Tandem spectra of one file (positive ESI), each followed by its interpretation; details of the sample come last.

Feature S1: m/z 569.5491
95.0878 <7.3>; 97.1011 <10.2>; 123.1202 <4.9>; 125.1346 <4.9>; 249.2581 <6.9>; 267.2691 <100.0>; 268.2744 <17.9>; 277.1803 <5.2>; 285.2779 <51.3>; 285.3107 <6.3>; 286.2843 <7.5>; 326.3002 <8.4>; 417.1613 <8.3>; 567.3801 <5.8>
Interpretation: Composition C36H73O4+; not identified further. Elutes at 486 s.
Fragment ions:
- m/z 97.1011 C7H13+
- m/z 249.2581 C18H33+
- m/z 267.2691 C18H35O+
- m/z 285.2779 C18H37O2+

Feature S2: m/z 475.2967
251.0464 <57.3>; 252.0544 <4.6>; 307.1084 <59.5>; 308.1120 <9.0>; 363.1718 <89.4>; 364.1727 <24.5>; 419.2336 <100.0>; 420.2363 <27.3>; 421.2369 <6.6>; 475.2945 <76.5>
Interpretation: Likely formula C28H43O4P ([M+H]+, ion C28H44O4P+). Elutes at 456 s.
Fragment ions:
- m/z 251.0464 C12H12O4P+
- m/z 307.1084 C16H20O4P+
- m/z 363.1718 C20H28O4P+
- m/z 419.2336 C24H36O4P+ loss of C4H8
- m/z 475.2945 precursor
Structure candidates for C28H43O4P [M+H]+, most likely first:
- bis(2,4-ditert-butylphenyl) hydrogen phosphate, CC(C)(C)c1ccc(OP(=O)(O)Oc2ccc(C(C)(C)C)cc2C(C)(C)C)c(C(C)(C)C)c1: 0.48
- not listed: 0.52

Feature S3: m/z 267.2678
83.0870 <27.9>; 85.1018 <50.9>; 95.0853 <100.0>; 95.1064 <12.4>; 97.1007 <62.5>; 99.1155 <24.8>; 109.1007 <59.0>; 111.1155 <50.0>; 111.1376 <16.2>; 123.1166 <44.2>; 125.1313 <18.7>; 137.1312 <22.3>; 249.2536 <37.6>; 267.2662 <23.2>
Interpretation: Composition C18H35O+; not identified further. Elutes at 485 s.
Fragment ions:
- m/z 85.1018 C6H13+
- m/z 95.0853 C7H11+
- m/z 97.1007 C7H13+
- m/z 109.1007 C8H13+
- m/z 123.1166 C9H15+
- m/z 125.1313 C9H17+
- m/z 267.2662 precursor

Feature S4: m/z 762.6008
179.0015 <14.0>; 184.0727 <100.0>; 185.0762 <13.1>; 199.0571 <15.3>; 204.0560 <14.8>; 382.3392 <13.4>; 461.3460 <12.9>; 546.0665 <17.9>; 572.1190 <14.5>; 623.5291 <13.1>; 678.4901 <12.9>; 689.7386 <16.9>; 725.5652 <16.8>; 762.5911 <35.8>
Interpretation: phosphatidylcholine; PC 34:0; C42H84NO8P; [M+H]+. Elutes at 444 s.
Fragment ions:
- m/z 184.0727 C5H15NO4P+
- m/z 623.5291 C41H69NO3+•
- m/z 762.5911 precursor

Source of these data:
Species: Homo sapiens
Acquired on: maXis
Run details: material: saliva; clinical group: severe dental caries; extract: methanol-water (4:1); method: C18 reverse phase, ESI positive, maXis; dentition stage: Mixed
Title: Children Saliva
